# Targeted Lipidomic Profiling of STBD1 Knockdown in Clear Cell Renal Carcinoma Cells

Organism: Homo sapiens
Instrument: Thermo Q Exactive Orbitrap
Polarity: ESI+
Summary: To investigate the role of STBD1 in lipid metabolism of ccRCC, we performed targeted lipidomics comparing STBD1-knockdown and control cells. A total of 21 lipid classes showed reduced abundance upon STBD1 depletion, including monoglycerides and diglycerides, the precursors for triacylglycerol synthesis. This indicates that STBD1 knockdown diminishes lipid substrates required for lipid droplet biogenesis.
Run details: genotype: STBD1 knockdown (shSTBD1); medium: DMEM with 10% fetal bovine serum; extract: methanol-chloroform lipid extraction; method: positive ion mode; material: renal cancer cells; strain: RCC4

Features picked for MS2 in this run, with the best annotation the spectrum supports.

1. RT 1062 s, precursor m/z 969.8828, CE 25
81.0707 (2, C6H9+), 83.0864 (1, C6H11+), 85.1021 (2, C6H13+), 95.0864 (2, C7H11+), 97.1020 (2, C7H13+), 109.1018 (1, C8H13+), 111.1177 (1, C8H15+), 123.1169 (1, C9H15+), 190.9600 (1), 239.2377 (1, C16H31O+), 551.5057 (2, C35H67O4+), 573.4810 (3), 579.5332 (4, C35H72NaO4+), 601.5145 (4), 663.6281 (3, C41H84NaO4+), 685.6092 (4), 691.6563 (4), 713.6430 (6, C45H86NaO4+), 865.6782 (1), 966.5703 (1), 969.8822 (100, C61H118NaO6+ (precursor))
Annotation: Best ion formula, uncertain: C61H118NaO6+.

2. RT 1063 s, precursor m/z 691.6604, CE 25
77.0700 (2), 81.0706 (15, C6H9+), 83.0861 (14, C6H11+), 85.1018 (19, C6H13+), 91.9660 (3), 95.0860 (18, C7H11+), 97.1017 (12, C7H13+), 109.1016 (14, C8H13+), 111.1175 (6, C8H15+), 123.1174 (9, C9H15+), 137.1331 (4, C10H17+), 185.2356 (3), 239.2380 (4, C16H31O+), 250.0216 (3), 404.7748 (3), 415.4707 (3), 472.6721 (3), 511.3567 (3), 691.6602 (100, C45H87O4+ (precursor))
Annotation: Formula only (level 4): ion C45H87O4+; adduct uncertain.

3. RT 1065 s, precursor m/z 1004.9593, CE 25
81.0706 (35, C6H9+), 83.0861 (37, C6H11+), 85.1019 (35, C6H13+), 95.0862 (67, C7H11+), 97.1016 (36, C7H13+), 109.1014 (33, C8H13+), 111.1175 (12, C8H15+), 123.1173 (24, C9H15+), 137.1330 (11, C10H17+), 230.0810 (8), 239.2378 (12, C16H31O+), 462.8135 (8), 579.5364 (38, C37H71O4+), 591.5352 (63), 593.5479 (27), 605.5507 (30), 607.5654 (22), 619.5645 (36), 653.8602 (8), 663.6217 (10), 675.6270 (14), 677.6461 (14, C44H85O4+), 689.6414 (22), 691.6592 (39), 703.6607 (82), 705.6764 (51), 717.6787 (34, C47H89O4+), 731.6920 (100)
Annotation: [M+NH4]+ of TG 61:1, C64H122O6 (rule-based lipid annotation).

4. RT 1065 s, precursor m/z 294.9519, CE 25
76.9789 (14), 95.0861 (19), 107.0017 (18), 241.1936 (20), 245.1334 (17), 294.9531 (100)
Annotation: Not annotated.

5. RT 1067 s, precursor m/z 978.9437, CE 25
81.0706 (24, C6H9+), 83.0863 (18, C6H11+), 85.1020 (30, C6H13+), 95.0861 (46, C7H11+), 97.1018 (24, C7H13+), 109.1013 (21, C8H13+), 111.1172 (14, C8H15+), 123.1168 (15, C9H15+), 125.1325 (7, C9H17+), 137.1321 (11), 151.1499 (6), 153.8681 (5), 239.2365 (13), 447.4891 (7), 551.5031 (13), 565.5201 (66, C36H69O4+), 579.5340 (68), 584.7700 (6), 593.5513 (28, C38H73O4+), 607.5710 (8, C39H75O4+), 663.6261 (16), 677.6469 (86, C44H85O4+), 689.8457 (8), 691.6606 (53), 705.6763 (100), 719.6874 (11), 798.3097 (7), 854.1313 (7)
Annotation: Level 3: TG 59:0 | C62H120O6 | [M+NH4]+.

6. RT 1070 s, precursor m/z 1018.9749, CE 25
81.0706 (33, C6H9+), 83.0862 (33, C6H11+), 85.1018 (26, C6H13+), 95.0862 (48, C7H11+), 97.1018 (31, C7H13+), 109.1016 (32, C8H13+), 111.1172 (16, C8H15+), 123.1172 (19, C9H15+), 125.1327 (8, C9H17+), 135.1170 (6, C10H15+), 137.1325 (10, C10H17+), 239.2371 (13), 265.2523 (7), 293.2837 (6), 377.3775 (6), 577.5189 (8), 579.5350 (27), 605.5510 (100), 607.5668 (42, C39H75O4+), 633.5814 (27), 635.6003 (14, C41H79O4+), 661.6127 (13), 663.6283 (16), 689.6440 (38), 691.6606 (49), 717.6758 (95), 719.6908 (49), 745.7073 (90)
Annotation: Level 3: TG 62:1 | C65H124O6 | [M+NH4]+.

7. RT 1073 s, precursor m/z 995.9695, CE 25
83.0861 (34, C6H11+), 94.9729 (26), 95.0858 (35, C7H11+), 160.1025 (27), 580.5370 (61), 581.5424 (100), 582.5433 (54), 693.6622 (64), 694.6636 (83), 720.6949 (32), 721.6946 (47), 722.7051 (67, C46H92NO4+)
Annotation: The ion is C62H127N2O6+. This ion alone may not settle the call.

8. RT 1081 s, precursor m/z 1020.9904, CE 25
79.9655 (5), 81.0706 (26, C6H9+), 83.0802 (7), 83.0863 (19, C6H11+), 85.1018 (25, C6H13+), 95.0863 (37, C7H11+), 97.1019 (16, C7H13+), 109.1016 (21, C8H13+), 111.1172 (15, C8H15+), 117.0154 (5), 123.1172 (17, C9H15+), 137.1331 (5, C10H17+), 239.2379 (9, C16H31O+), 267.2675 (6), 541.7275 (5), 551.5042 (8), 579.5332 (52), 607.5660 (73), 611.8288 (5), 635.5966 (27), 663.6265 (17), 691.6573 (48), 719.6917 (87), 747.7215 (100), 775.7402 (6), 947.0969 (5), 969.8607 (5)
Annotation: [M+NH4]+ of TG 62:0, C65H126O6 (rule-based lipid annotation). Only the total of carbons and double bonds is known.
